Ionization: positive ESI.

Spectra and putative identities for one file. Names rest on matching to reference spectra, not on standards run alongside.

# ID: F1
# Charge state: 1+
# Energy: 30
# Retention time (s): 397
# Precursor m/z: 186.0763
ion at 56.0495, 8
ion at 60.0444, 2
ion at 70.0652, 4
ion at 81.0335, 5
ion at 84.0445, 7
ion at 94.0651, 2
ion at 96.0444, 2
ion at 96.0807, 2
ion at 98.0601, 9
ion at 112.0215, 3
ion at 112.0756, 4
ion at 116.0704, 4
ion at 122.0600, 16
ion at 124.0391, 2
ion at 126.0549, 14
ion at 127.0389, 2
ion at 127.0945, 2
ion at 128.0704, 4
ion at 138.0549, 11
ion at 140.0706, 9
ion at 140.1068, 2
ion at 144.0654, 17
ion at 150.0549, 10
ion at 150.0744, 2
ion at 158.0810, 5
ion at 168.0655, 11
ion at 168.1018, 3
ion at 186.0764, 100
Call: The ion is C8H12NO4+. May be an in-source fragment. Estimated probability 1.00.
Peak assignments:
  56.0495: C3H6N+
  60.0444: C2H6NO+
  70.0652: C4H8N+
  81.0335: C5H5O+
  84.0445: C4H6NO+
  94.0651: C6H8N+
  96.0444: C5H6NO+
  96.0807: C6H10N+
  98.0601: C5H8NO+
  112.0756: C6H10NO+
  116.0704: C5H10NO2+
  122.0600: C7H8NO+
  124.0391: C6H6NO2+
  126.0549: C6H8NO2+
  127.0389: C6H7O3+
  128.0704: C6H10NO2+
  138.0549: C7H8NO2+
  140.0706: C7H10NO2+
  144.0654: C6H10NO3+
  150.0549: C8H8NO2+
  158.0810: C7H12NO3+
  168.0655: C8H10NO3+
  186.0764: precursor

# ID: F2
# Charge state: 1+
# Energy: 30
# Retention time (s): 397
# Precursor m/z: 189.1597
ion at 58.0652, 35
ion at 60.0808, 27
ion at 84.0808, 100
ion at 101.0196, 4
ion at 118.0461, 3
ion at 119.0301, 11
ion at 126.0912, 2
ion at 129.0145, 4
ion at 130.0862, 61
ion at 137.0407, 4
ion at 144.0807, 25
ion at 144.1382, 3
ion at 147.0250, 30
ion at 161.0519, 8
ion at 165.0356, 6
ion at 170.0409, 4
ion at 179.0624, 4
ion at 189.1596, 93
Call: The ion is C9H21N2O2+. Estimated probability 1.00.
Peak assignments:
  58.0652: C3H8N+
  60.0808: C3H10N+
  84.0808: C5H10N+
  130.0862: C6H12NO2+
  189.1596: precursor

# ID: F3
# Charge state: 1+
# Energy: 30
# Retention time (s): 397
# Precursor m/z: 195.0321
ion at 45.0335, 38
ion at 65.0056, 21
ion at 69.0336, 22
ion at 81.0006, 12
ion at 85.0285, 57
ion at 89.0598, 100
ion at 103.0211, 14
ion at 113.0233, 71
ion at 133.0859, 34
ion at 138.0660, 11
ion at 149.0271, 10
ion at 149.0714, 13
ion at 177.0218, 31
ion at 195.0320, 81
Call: The ion is C6H11O5S+. Estimated probability 0.99.
Peak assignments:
  45.0335: C2H5O+
  65.0056: CH5OS+
  69.0336: C4H5O+
  81.0006: CH5O2S+
  85.0285: C4H5O2+
  89.0598: C4H9O2+
  103.0211: C4H7OS+
  113.0233: C5H5O3+
  149.0271: C5H9O3S+
  177.0218: C6H9O4S+
  195.0320: precursor

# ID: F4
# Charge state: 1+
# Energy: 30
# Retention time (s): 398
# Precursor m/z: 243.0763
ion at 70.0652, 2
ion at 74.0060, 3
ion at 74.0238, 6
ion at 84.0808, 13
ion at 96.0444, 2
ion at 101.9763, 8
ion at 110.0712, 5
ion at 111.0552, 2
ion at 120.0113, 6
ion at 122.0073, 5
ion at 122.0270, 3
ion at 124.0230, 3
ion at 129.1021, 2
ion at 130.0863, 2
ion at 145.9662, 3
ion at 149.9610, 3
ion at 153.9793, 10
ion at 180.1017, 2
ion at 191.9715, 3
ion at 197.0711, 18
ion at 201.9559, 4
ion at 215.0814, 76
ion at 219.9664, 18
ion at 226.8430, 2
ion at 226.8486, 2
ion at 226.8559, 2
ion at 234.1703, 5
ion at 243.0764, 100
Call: Ion C13H11N2O3+, likely [M+H]+ of C13H10N2O3; structure open. Estimated probability 0.93.
Peak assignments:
  74.0238: C2H4NO2+
  197.0711: C12H9N2O+
  215.0814: C12H11N2O2+
  243.0764: precursor

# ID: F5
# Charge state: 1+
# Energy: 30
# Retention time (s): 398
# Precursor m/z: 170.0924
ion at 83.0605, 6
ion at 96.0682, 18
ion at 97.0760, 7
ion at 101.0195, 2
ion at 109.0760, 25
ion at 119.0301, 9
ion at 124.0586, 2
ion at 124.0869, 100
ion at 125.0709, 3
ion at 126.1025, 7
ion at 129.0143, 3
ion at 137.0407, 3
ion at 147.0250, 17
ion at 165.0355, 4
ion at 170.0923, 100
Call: The ion is C7H12N3O2+. May be an in-source fragment. Estimated probability 1.00.
Peak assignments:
  83.0605: C4H7N2+
  97.0760: C5H9N2+
  109.0760: C6H9N2+
  124.0869: C6H10N3+
  126.1025: C6H12N3+
  170.0923: precursor

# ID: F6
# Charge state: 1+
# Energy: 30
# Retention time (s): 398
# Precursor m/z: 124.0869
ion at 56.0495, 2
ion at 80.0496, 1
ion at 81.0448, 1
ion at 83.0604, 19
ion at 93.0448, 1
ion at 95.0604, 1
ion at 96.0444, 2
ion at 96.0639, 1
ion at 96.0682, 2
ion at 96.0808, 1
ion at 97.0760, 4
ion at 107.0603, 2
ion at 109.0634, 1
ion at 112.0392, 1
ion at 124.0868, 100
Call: The ion is C6H10N3+. May be an in-source fragment. Estimated probability 1.00.
Peak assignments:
  56.0495: C3H6N+
  80.0496: C5H6N+
  83.0604: C4H7N2+
  95.0604: C5H7N2+
  97.0760: C5H9N2+
  107.0603: C6H7N2+
  124.0868: precursor

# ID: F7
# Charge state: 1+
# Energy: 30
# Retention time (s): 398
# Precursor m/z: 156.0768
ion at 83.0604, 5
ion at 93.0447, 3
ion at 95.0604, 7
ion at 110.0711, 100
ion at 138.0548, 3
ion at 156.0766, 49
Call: [M+H]+, C6H9N3O2, NC(Cc1cnc[nH]1)C(=O)O, histidine [level 2] A positional isomer or stereoisomer could give the same spectrum.
Peak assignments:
  83.0604: C4H7N2+ (piece *Cc1cnc[nH]1)
  93.0447: C5H5N2+
  95.0604: C5H7N2+
  110.0711: C5H8N3+ histidine immonium
  156.0766: precursor

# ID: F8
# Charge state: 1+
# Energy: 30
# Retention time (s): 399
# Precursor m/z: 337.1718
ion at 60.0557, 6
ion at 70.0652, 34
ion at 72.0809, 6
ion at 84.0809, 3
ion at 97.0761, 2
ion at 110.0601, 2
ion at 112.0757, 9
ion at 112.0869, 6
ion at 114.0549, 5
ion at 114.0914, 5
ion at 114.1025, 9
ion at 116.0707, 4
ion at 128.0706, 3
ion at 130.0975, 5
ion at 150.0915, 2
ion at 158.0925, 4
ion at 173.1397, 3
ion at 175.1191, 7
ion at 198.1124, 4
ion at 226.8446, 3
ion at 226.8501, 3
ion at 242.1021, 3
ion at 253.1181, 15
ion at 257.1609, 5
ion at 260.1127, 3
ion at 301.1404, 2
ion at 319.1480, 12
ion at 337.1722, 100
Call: Ion C12H25N4O7+, likely [M+H]+ of C12H24N4O7; structure open. Estimated probability 0.96.
Peak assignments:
  70.0652: C4H8N+
  72.0809: C4H10N+
  84.0809: C5H10N+
  97.0761: C5H9N2+
  110.0601: C6H8NO+
  112.0757: C6H10NO+
  112.0869: C5H10N3+
  114.0549: C5H8NO2+
  114.0914: C6H12NO+
  114.1025: C5H12N3+
  116.0707: C5H10NO2+
  128.0706: C6H10NO2+
  130.0975: C5H12N3O+
  150.0915: C9H12NO+
  158.0925: C6H12N3O2+
  173.1397: C7H17N4O+
  175.1191: C6H15N4O2+
  198.1124: C10H16NO3+
  242.1021: C11H16NO5+
  257.1609: C11H21N4O3+
  260.1127: C11H18NO6+
  337.1722: precursor
Ranked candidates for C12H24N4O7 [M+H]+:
  N2-Fructopyranosylarginine, N=C(N)NCCCC(NCC1(O)OCC(O)C(O)C1O)C(=O)O: 0.15
  NC(N)=NCCCC(NCC(=O)C(O)C(O)C(O)CO)C(=O)O: 0.13
  NC(N)=NCCCC(NC(C=O)C(O)C(O)C(O)CO)C(=O)O (in silico): 0.07
  N=C(N)N(CCCC(N)C(=O)O)CC1(O)OCC(O)C(O)C1O: 0.04
  not listed: 0.61
